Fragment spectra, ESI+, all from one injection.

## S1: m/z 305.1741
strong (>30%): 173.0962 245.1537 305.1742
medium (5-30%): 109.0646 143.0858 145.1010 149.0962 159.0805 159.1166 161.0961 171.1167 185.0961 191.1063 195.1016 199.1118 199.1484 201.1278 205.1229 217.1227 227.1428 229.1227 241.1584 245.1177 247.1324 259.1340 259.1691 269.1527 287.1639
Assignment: Composition C18H25O4+; not identified further. Observed at 442 s.
Peaks: m/z 305.1742 precursor; m/z 287.1639 C18H23O3+; m/z 259.1691 C17H23O2+; m/z 259.1340 C16H19O3+; m/z 247.1324 C15H19O3+; m/z 245.1537 C16H21O2+; m/z 245.1177 C15H17O3+; m/z 241.1584 C17H21O+; m/z 229.1227 C15H17O2+; m/z 227.1428 C16H19O+; m/z 217.1227 C14H17O2+; m/z 205.1229 C13H17O2+; m/z 201.1278 C14H17O+; m/z 199.1484 C15H19+; m/z 199.1118 C14H15O+; m/z 195.1016 C11H15O3+; m/z 191.1063 C12H15O2+; m/z 185.0961 C13H13O+; m/z 173.0962 C12H13O+; m/z 171.1167 C13H15+; m/z 161.0961 C11H13O+; m/z 159.1166 C12H15+; m/z 159.0805 C11H11O+; m/z 149.0962 C10H13O+; m/z 145.1010 C11H13+; m/z 143.0858 C11H11+; m/z 109.0646 C7H9O+

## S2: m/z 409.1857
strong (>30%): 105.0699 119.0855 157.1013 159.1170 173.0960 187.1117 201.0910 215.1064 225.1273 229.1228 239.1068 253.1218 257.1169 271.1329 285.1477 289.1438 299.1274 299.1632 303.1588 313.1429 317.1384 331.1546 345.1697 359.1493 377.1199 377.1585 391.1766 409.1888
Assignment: C21H29O8+; most likely C21H28O8 as [M+H]+. No structure assigned. Observed at 443 s.
Peaks: m/z 409.1888 precursor; m/z 391.1766 C21H27O7+; m/z 377.1585 C20H25O7+; m/z 359.1493 C20H23O6+; m/z 345.1697 C20H25O5+; m/z 331.1546 C19H23O5+; m/z 317.1384 C18H21O5+; m/z 313.1429 C19H21O4+; m/z 303.1588 C18H23O4+; m/z 299.1274 C18H19O4+; m/z 289.1438 C17H21O4+; m/z 285.1477 C18H21O3+; m/z 271.1329 C17H19O3+; m/z 257.1169 C16H17O3+; m/z 229.1228 C15H17O2+; m/z 225.1273 C16H17O+; m/z 215.1064 C14H15O2+; m/z 201.0910 C13H13O2+; m/z 187.1117 C13H15O+; m/z 173.0960 C12H13O+; m/z 159.1170 C12H15+; m/z 157.1013 C12H13+; m/z 119.0855 C9H11+; m/z 105.0699 C8H9+

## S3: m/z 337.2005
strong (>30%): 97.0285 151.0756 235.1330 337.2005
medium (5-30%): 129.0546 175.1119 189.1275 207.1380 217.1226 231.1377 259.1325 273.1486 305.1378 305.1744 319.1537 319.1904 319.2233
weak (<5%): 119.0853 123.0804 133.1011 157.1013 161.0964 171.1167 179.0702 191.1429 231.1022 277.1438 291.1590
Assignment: Composition C19H29O5+; not identified further. Observed at 445 s.
Peaks: m/z 337.2005 precursor; m/z 319.1904 C19H27O4+; m/z 305.1744 C18H25O4+; m/z 291.1590 C17H23O4+; m/z 277.1438 C16H21O4+; m/z 273.1486 C17H21O3+; m/z 259.1325 C16H19O3+; m/z 235.1330 C14H19O3+; m/z 231.1377 C15H19O2+; m/z 217.1226 C14H17O2+; m/z 207.1380 C13H19O2+; m/z 191.1429 C13H19O+; m/z 189.1275 C13H17O+; m/z 179.0702 C10H11O3+; m/z 175.1119 C12H15O+; m/z 171.1167 C13H15+; m/z 161.0964 C11H13O+; m/z 151.0756 C9H11O2+; m/z 133.1011 C10H13+; m/z 129.0546 C6H9O3+; m/z 123.0804 C8H11O+; m/z 119.0853 C9H11+; m/z 97.0285 C5H5O2+

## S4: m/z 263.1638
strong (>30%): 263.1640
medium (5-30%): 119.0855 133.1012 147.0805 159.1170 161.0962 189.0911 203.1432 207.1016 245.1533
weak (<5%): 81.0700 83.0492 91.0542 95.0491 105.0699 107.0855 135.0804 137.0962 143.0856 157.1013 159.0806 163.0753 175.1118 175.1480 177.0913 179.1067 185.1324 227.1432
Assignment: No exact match. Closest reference: Terrecyclic Acid, C=C1C(=O)CC2C3CCC(C(=O)O)C12CC3(C)C ([M+H]+ 249.1485), shifted by +14.0157 (+CH2). 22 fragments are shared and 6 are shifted. Likely C16H22O3, observed as [M+H]+. The formula is firmer than the structure. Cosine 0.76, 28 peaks. Observed at 449 s.
Peaks: m/z 263.1640 precursor; m/z 245.1533 C16H21O2+; m/z 227.1432 C16H19O+; m/z 207.1016 C12H15O3+; m/z 203.1432 C14H19O+; m/z 189.0911 C12H13O2+; m/z 185.1324 C14H17+; m/z 179.1067 C11H15O2+; m/z 177.0913 C11H13O2+; m/z 175.1480 C13H19+; m/z 175.1118 C12H15O+; m/z 161.0962 C11H13O+; m/z 159.1170 C12H15+; m/z 157.1013 C12H13+; m/z 147.0805 C10H11O+; m/z 143.0856 C11H11+; m/z 137.0962 C9H13O+; m/z 133.1012 C10H13+; m/z 119.0855 C9H11+; m/z 107.0855 C8H11+; m/z 105.0699 C8H9+

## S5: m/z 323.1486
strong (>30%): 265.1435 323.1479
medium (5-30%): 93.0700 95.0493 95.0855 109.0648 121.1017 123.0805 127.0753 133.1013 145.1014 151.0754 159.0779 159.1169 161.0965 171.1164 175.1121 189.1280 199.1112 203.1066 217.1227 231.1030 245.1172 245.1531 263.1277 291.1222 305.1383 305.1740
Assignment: C17H23O6+; most likely C17H22O6 as [M+H]+. No structure assigned. Observed at 453 s.
Peaks: m/z 323.1479 precursor; m/z 305.1383 C17H21O5+; m/z 291.1222 C16H19O5+; m/z 265.1435 C15H21O4+; m/z 263.1277 C15H19O4+; m/z 245.1531 C16H21O2+; m/z 245.1172 C15H17O3+; m/z 217.1227 C14H17O2+; m/z 203.1066 C13H15O2+; m/z 199.1112 C14H15O+; m/z 189.1280 C13H17O+; m/z 175.1121 C12H15O+; m/z 171.1164 C13H15+; m/z 161.0965 C11H13O+; m/z 159.1169 C12H15+; m/z 151.0754 C9H11O2+; m/z 145.1014 C11H13+; m/z 133.1013 C10H13+; m/z 127.0753 C7H11O2+; m/z 123.0805 C8H11O+; m/z 121.1017 C9H13+; m/z 109.0648 C7H9O+; m/z 95.0855 C7H11+; m/z 95.0493 C6H7O+; m/z 93.0700 C7H9+

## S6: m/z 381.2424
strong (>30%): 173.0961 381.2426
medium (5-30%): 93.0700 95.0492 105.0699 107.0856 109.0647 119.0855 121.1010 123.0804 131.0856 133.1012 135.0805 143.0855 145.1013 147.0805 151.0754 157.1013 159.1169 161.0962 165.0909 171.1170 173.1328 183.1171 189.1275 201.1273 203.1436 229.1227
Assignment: Composition C25H33O3+; not identified further. Observed at 454 s.
Peaks: m/z 381.2426 precursor; m/z 229.1227 C15H17O2+; m/z 203.1436 C14H19O+; m/z 201.1273 C14H17O+; m/z 189.1275 C13H17O+; m/z 183.1171 C14H15+; m/z 173.1328 C13H17+; m/z 173.0961 C12H13O+; m/z 171.1170 C13H15+; m/z 165.0909 C10H13O2+; m/z 161.0962 C11H13O+; m/z 159.1169 C12H15+; m/z 157.1013 C12H13+; m/z 151.0754 C9H11O2+; m/z 147.0805 C10H11O+; m/z 145.1013 C11H13+; m/z 143.0855 C11H11+; m/z 135.0805 C9H11O+; m/z 133.1012 C10H13+; m/z 131.0856 C10H11+; m/z 123.0804 C8H11O+; m/z 121.1010 C9H13+; m/z 119.0855 C9H11+; m/z 109.0647 C7H9O+; m/z 107.0856 C8H11+; m/z 105.0699 C8H9+; m/z 95.0492 C6H7O+; m/z 93.0700 C7H9+

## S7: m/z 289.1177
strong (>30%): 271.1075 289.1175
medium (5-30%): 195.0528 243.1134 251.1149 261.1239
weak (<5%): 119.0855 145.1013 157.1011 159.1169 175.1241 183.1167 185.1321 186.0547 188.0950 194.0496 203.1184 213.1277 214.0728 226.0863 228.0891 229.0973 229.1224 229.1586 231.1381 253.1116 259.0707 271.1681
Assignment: C15H17N2O4+; most likely C15H16N2O4 as [M+H]+. No structure assigned. Observed at 455 s.
Candidates for C15H16N2O4 [M+H]+, with the chance of each: Apaziquone, Cn1c(C=CCO)c(CO)c2c1C(=O)C=C(N1CC1)C2=O (0.34); other (0.66)
Peaks: m/z 289.1175 precursor; m/z 271.1075 C15H15N2O3+; m/z 261.1239 C14H17N2O3+; m/z 259.0707 C13H11N2O4+; m/z 243.1134 C14H15N2O2+; m/z 229.0973 C13H13N2O2+; m/z 226.0863 C14H12NO2+; m/z 214.0728 C12H10N2O2+•; m/z 203.1184 C12H15N2O+; m/z 195.0528 C9H9NO4+•; m/z 188.0950 C11H12N2O+•; m/z 186.0547 C11H8NO2+; m/z 185.1321 C14H17+; m/z 183.1167 C14H15+; m/z 159.1169 C12H15+; m/z 157.1011 C12H13+; m/z 145.1013 C11H13+; m/z 119.0855 C9H11+

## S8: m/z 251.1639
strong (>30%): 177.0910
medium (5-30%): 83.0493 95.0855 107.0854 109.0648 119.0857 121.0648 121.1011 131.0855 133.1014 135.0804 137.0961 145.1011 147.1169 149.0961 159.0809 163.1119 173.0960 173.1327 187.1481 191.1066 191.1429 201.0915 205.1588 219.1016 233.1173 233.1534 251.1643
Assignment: C15H23O3+; most likely C15H22O3 as [M+H]+. No structure assigned. Observed at 461 s.
Peaks: m/z 251.1643 precursor; m/z 233.1534 C15H21O2+; m/z 205.1588 C14H21O+; m/z 191.1429 C13H19O+; m/z 191.1066 C12H15O2+; m/z 187.1481 C14H19+; m/z 177.0910 C11H13O2+; m/z 173.1327 C13H17+; m/z 173.0960 C12H13O+; m/z 163.1119 C11H15O+; m/z 149.0961 C10H13O+; m/z 147.1169 C11H15+; m/z 145.1011 C11H13+; m/z 137.0961 C9H13O+; m/z 135.0804 C9H11O+; m/z 133.1014 C10H13+; m/z 131.0855 C10H11+; m/z 121.1011 C9H13+; m/z 121.0648 C8H9O+; m/z 119.0857 C9H11+; m/z 109.0648 C7H9O+; m/z 107.0854 C8H11+; m/z 95.0855 C7H11+; m/z 83.0493 C5H7O+

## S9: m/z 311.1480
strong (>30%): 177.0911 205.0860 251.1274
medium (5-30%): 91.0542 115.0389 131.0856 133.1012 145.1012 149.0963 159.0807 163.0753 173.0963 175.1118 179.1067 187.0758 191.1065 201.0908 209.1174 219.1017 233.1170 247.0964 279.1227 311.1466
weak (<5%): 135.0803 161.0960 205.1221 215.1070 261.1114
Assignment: C16H23O6+; most likely C16H22O6 as [M+H]+. No structure assigned. Observed at 467 s.
Candidates for C16H22O6 [M+H]+, with the chance of each: COC(=O)CCc1oc(CCCC(C)=O)c(C)c1C(=O)OC (0.15); trimethyl 6,7-dimethylidenecyclooctane-1,1,4-tricarboxylate, C=C1CC(C(=O)OC)CCC(C(=O)OC)(C(=O)OC)CC1=C (0.03); other (0.82)
Peaks: m/z 311.1466 precursor; m/z 279.1227 C15H19O5+; m/z 261.1114 C15H17O4+; m/z 251.1274 C14H19O4+; m/z 247.0964 C14H15O4+; m/z 233.1170 C14H17O3+; m/z 219.1017 C13H15O3+; m/z 215.1070 C14H15O2+; m/z 209.1174 C12H17O3+; m/z 205.1221 C13H17O2+; m/z 205.0860 C12H13O3+; m/z 201.0908 C13H13O2+; m/z 191.1065 C12H15O2+; m/z 179.1067 C11H15O2+; m/z 177.0911 C11H13O2+; m/z 175.1118 C12H15O+; m/z 173.0963 C12H13O+; m/z 163.0753 C10H11O2+; m/z 161.0960 C11H13O+; m/z 159.0807 C11H11O+; m/z 149.0963 C10H13O+; m/z 145.1012 C11H13+; m/z 135.0803 C9H11O+; m/z 133.1012 C10H13+; m/z 131.0856 C10H11+; m/z 115.0389 C5H7O3+; m/z 91.0542 C7H7+

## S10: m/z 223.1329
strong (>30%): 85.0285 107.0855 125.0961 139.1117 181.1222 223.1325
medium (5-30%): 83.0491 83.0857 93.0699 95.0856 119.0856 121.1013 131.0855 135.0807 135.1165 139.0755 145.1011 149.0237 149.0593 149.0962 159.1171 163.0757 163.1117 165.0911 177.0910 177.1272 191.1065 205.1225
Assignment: Composition C13H19O3+; not identified further. Observed at 474 s.
Peaks: m/z 223.1325 precursor; m/z 205.1225 C13H17O2+; m/z 191.1065 C12H15O2+; m/z 181.1222 C11H17O2+; m/z 177.1272 C12H17O+; m/z 177.0910 C11H13O2+; m/z 165.0911 C10H13O2+; m/z 163.1117 C11H15O+; m/z 163.0757 C10H11O2+; m/z 159.1171 C12H15+; m/z 149.0962 C10H13O+; m/z 149.0593 C9H9O2+; m/z 145.1011 C11H13+; m/z 139.1117 C9H15O+; m/z 139.0755 C8H11O2+; m/z 135.1165 C10H15+; m/z 135.0807 C9H11O+; m/z 131.0855 C10H11+; m/z 125.0961 C8H13O+; m/z 121.1013 C9H13+; m/z 119.0856 C9H11+; m/z 107.0855 C8H11+; m/z 95.0856 C7H11+; m/z 93.0699 C7H9+; m/z 85.0285 C4H5O2+; m/z 83.0857 C6H11+; m/z 83.0491 C5H7O+

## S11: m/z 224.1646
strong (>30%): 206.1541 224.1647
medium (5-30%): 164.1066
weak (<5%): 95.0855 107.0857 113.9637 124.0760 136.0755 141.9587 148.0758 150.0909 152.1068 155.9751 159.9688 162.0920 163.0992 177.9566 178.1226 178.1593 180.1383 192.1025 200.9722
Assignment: C13H22NO2+; most likely C13H21NO2 as [M+H]+. No structure assigned. Observed at 478 s.
Peaks: m/z 224.1647 precursor; m/z 206.1541 C13H20NO+; m/z 178.1226 C11H16NO+; m/z 164.1066 C10H14NO+; m/z 152.1068 C9H14NO+; m/z 150.0909 C9H12NO+

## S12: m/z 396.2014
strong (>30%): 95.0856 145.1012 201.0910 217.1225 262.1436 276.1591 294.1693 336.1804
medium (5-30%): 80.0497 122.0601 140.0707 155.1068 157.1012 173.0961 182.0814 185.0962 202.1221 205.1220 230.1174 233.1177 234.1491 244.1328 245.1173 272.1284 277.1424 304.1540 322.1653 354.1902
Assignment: Composition C20H30NO7+; not identified further. Observed at 479 s.
Peaks: m/z 354.1902 C18H28NO6+; m/z 336.1804 C18H26NO5+; m/z 322.1653 C17H24NO5+; m/z 304.1540 C17H22NO4+; m/z 294.1693 C16H24NO4+; m/z 276.1591 C16H22NO3+; m/z 262.1436 C15H20NO3+; m/z 245.1173 C15H17O3+; m/z 244.1328 C15H18NO2+; m/z 234.1491 C14H20NO2+; m/z 233.1177 C14H17O3+; m/z 230.1174 C14H16NO2+; m/z 217.1225 C14H17O2+; m/z 205.1220 C13H17O2+; m/z 202.1221 C13H16NO+; m/z 201.0910 C13H13O2+; m/z 185.0962 C13H13O+; m/z 182.0814 C9H12NO3+; m/z 173.0961 C12H13O+; m/z 157.1012 C12H13+; m/z 155.1068 C9H15O2+; m/z 145.1012 C11H13+; m/z 140.0707 C7H10NO2+; m/z 122.0601 C7H8NO+; m/z 95.0856 C7H11+; m/z 80.0497 C5H6N+

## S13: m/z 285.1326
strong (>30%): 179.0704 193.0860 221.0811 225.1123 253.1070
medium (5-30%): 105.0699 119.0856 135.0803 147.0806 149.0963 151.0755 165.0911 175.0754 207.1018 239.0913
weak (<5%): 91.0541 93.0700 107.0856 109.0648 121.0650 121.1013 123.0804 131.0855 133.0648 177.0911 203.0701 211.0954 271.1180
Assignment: C14H21O6+; most likely C14H20O6 as [M+H]+. No structure assigned. Observed at 484 s.
Peaks: m/z 253.1070 C13H17O5+; m/z 239.0913 C12H15O5+; m/z 225.1123 C12H17O4+; m/z 221.0811 C12H13O4+; m/z 207.1018 C12H15O3+; m/z 193.0860 C11H13O3+; m/z 179.0704 C10H11O3+; m/z 175.0754 C11H11O2+; m/z 165.0911 C10H13O2+; m/z 151.0755 C9H11O2+; m/z 149.0963 C10H13O+; m/z 147.0806 C10H11O+; m/z 135.0803 C9H11O+; m/z 133.0648 C9H9O+; m/z 123.0804 C8H11O+; m/z 119.0856 C9H11+; m/z 105.0699 C8H9+

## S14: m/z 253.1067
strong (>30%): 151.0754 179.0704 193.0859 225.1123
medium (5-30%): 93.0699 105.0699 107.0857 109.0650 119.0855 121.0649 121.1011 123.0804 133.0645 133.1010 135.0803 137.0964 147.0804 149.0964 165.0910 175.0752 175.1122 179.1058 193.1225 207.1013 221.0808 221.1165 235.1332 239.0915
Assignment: Composition C13H17O5+; not identified further. Observed at 484 s.
Peaks: m/z 239.0915 C12H15O5+; m/z 225.1123 C12H17O4+; m/z 221.0808 C12H13O4+; m/z 207.1013 C12H15O3+; m/z 193.0859 C11H13O3+; m/z 179.1058 C11H15O2+; m/z 179.0704 C10H11O3+; m/z 175.1122 C12H15O+; m/z 175.0752 C11H11O2+; m/z 165.0910 C10H13O2+; m/z 151.0754 C9H11O2+; m/z 149.0964 C10H13O+; m/z 147.0804 C10H11O+; m/z 137.0964 C9H13O+; m/z 135.0803 C9H11O+; m/z 133.1010 C10H13+; m/z 133.0645 C9H9O+; m/z 123.0804 C8H11O+; m/z 121.1011 C9H13+; m/z 121.0649 C8H9O+; m/z 119.0855 C9H11+; m/z 109.0650 C7H9O+; m/z 107.0857 C8H11+; m/z 105.0699 C8H9+; m/z 93.0699 C7H9+

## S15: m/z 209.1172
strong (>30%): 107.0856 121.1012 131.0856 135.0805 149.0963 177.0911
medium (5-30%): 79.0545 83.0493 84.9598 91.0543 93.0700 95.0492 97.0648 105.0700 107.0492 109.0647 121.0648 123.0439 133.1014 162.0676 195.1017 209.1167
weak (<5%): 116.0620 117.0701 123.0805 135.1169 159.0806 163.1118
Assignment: Composition C12H17O3+; not identified further. Observed at 488 s.
Peaks: m/z 209.1167 precursor; m/z 195.1017 C11H15O3+; m/z 177.0911 C11H13O2+; m/z 163.1118 C11H15O+; m/z 162.0676 C10H10O2+•; m/z 159.0806 C11H11O+; m/z 149.0963 C10H13O+; m/z 135.1169 C10H15+; m/z 135.0805 C9H11O+; m/z 133.1014 C10H13+; m/z 131.0856 C10H11+; m/z 123.0805 C8H11O+; m/z 123.0439 C7H7O2+; m/z 121.1012 C9H13+; m/z 121.0648 C8H9O+; m/z 117.0701 C9H9+; m/z 109.0647 C7H9O+; m/z 107.0856 C8H11+; m/z 107.0492 C7H7O+; m/z 105.0700 C8H9+; m/z 97.0648 C6H9O+; m/z 95.0492 C6H7O+; m/z 93.0700 C7H9+; m/z 91.0543 C7H7+; m/z 83.0493 C5H7O+; m/z 79.0545 C6H7+

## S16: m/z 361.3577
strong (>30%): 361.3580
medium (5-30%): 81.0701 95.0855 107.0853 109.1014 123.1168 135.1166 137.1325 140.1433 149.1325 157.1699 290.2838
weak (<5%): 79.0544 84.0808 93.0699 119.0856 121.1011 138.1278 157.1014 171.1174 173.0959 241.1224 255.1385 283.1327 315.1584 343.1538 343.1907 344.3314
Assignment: C24H45N2+; most likely C24H44N2 as [M+H]+. No structure assigned. Observed at 489 s.
Candidates for C24H44N2 [M+H]+, with the chance of each: CC(C)=CCCC(C)=CCCC(C)=CCN(CC=C(C)C)CCCCN (in silico) (0.21); other (0.79)
Peaks: m/z 361.3580 precursor; m/z 344.3314 C24H42N+; m/z 290.2838 C20H36N+; m/z 171.1174 C13H15+; m/z 157.1699 C9H21N2+; m/z 157.1014 C12H13+; m/z 149.1325 C11H17+; m/z 140.1433 C9H18N+; m/z 138.1278 C9H16N+; m/z 137.1325 C10H17+; m/z 135.1166 C10H15+; m/z 123.1168 C9H15+; m/z 121.1011 C9H13+; m/z 119.0856 C9H11+; m/z 109.1014 C8H13+; m/z 107.0853 C8H11+; m/z 95.0855 C7H11+; m/z 93.0699 C7H9+; m/z 84.0808 C5H10N+; m/z 81.0701 C6H9+; m/z 79.0544 C6H7+

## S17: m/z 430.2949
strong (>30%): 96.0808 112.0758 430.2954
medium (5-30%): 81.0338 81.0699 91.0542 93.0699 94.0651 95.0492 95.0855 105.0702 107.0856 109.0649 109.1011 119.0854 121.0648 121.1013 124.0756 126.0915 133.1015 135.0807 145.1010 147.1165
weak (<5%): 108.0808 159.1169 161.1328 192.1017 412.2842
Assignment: Composition C26H40NO4+; not identified further. Observed at 490 s.
Peaks: m/z 430.2954 precursor; m/z 412.2842 C26H38NO3+; m/z 192.1017 C11H14NO2+; m/z 161.1328 C12H17+; m/z 159.1169 C12H15+; m/z 147.1165 C11H15+; m/z 145.1010 C11H13+; m/z 135.0807 C9H11O+; m/z 133.1015 C10H13+; m/z 126.0915 C7H12NO+; m/z 124.0756 C7H10NO+; m/z 121.1013 C9H13+; m/z 121.0648 C8H9O+; m/z 119.0854 C9H11+; m/z 112.0758 C6H10NO+; m/z 109.1011 C8H13+; m/z 109.0649 C7H9O+; m/z 108.0808 C7H10N+; m/z 107.0856 C8H11+; m/z 105.0702 C8H9+; m/z 96.0808 C6H10N+; m/z 95.0855 C7H11+; m/z 95.0492 C6H7O+; m/z 94.0651 C6H8N+; m/z 93.0699 C7H9+; m/z 91.0542 C7H7+; m/z 81.0699 C6H9+; m/z 81.0338 C5H5O+

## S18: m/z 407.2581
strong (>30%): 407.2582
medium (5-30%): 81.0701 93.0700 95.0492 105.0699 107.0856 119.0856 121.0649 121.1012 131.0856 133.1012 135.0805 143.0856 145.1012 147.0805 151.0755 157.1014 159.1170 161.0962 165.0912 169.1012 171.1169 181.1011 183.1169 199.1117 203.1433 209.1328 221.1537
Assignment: Ion formula probably C27H35O3+. Observed at 490 s.
Peaks: m/z 407.2582 precursor; m/z 221.1537 C14H21O2+; m/z 209.1328 C16H17+; m/z 203.1433 C14H19O+; m/z 199.1117 C14H15O+; m/z 183.1169 C14H15+; m/z 181.1011 C14H13+; m/z 171.1169 C13H15+; m/z 169.1012 C13H13+; m/z 165.0912 C10H13O2+; m/z 161.0962 C11H13O+; m/z 159.1170 C12H15+; m/z 157.1014 C12H13+; m/z 151.0755 C9H11O2+; m/z 147.0805 C10H11O+; m/z 145.1012 C11H13+; m/z 143.0856 C11H11+; m/z 135.0805 C9H11O+; m/z 133.1012 C10H13+; m/z 131.0856 C10H11+; m/z 121.1012 C9H13+; m/z 121.0649 C8H9O+; m/z 119.0856 C9H11+; m/z 107.0856 C8H11+; m/z 105.0699 C8H9+; m/z 95.0492 C6H7O+; m/z 93.0700 C7H9+; m/z 81.0701 C6H9+

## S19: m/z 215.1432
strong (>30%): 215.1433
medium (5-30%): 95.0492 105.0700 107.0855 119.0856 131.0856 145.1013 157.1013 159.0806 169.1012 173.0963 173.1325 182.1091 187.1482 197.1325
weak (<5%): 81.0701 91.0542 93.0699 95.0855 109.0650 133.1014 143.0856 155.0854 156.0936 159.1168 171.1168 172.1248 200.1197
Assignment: Composition C15H19O+; not identified further. Observed at 495 s.
Peaks: m/z 215.1433 precursor; m/z 200.1197 C14H16O+•; m/z 197.1325 C15H17+; m/z 187.1482 C14H19+; m/z 182.1091 C14H14+•; m/z 173.1325 C13H17+; m/z 173.0963 C12H13O+; m/z 172.1248 C13H16+•; m/z 171.1168 C13H15+; m/z 169.1012 C13H13+; m/z 159.1168 C12H15+; m/z 159.0806 C11H11O+; m/z 157.1013 C12H13+; m/z 156.0936 C12H12+•; m/z 155.0854 C12H11+; m/z 145.1013 C11H13+; m/z 143.0856 C11H11+; m/z 133.1014 C10H13+; m/z 131.0856 C10H11+; m/z 119.0856 C9H11+; m/z 109.0650 C7H9O+; m/z 107.0855 C8H11+; m/z 105.0700 C8H9+; m/z 95.0855 C7H11+; m/z 95.0492 C6H7O+; m/z 93.0699 C7H9+; m/z 91.0542 C7H7+; m/z 81.0701 C6H9+

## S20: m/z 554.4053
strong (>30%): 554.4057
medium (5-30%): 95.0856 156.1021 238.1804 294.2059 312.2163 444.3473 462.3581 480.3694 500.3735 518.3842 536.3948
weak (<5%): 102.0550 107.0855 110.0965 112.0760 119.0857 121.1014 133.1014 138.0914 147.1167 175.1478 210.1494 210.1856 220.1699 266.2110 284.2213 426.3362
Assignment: Composition C31H56NO7+; not identified further. Observed at 501 s.
Peaks: m/z 554.4057 precursor; m/z 536.3948 C31H54NO6+; m/z 518.3842 C31H52NO5+; m/z 500.3735 C31H50NO4+; m/z 480.3694 C28H50NO5+; m/z 462.3581 C28H48NO4+; m/z 444.3473 C28H46NO3+; m/z 426.3362 C28H44NO2+; m/z 312.2163 C17H30NO4+; m/z 294.2059 C17H28NO3+; m/z 284.2213 C16H30NO3+; m/z 266.2110 C16H28NO2+; m/z 238.1804 C14H24NO2+; m/z 220.1699 C14H22NO+; m/z 210.1856 C13H24NO+; m/z 210.1494 C12H20NO2+; m/z 175.1478 C13H19+; m/z 156.1021 C8H14NO2+; m/z 147.1167 C11H15+; m/z 138.0914 C8H12NO+; m/z 133.1014 C10H13+; m/z 121.1014 C9H13+; m/z 119.0857 C9H11+; m/z 112.0760 C6H10NO+; m/z 110.0965 C7H12N+; m/z 107.0855 C8H11+; m/z 102.0550 C4H8NO2+; m/z 95.0856 C7H11+

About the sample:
Source given for the study: environmental samples
Instrument: Q Exactive
Study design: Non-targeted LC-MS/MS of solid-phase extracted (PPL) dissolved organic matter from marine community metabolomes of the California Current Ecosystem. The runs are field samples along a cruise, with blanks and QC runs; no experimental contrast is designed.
Run details: extract: PPL solid-phase extraction, methanol elution; material: seawater dissolved organic matter; method: C18 reverse phase, positive ESI, Q Exactive; latitude and longitude as deposited: 34.85 N, 121.57 W
Study: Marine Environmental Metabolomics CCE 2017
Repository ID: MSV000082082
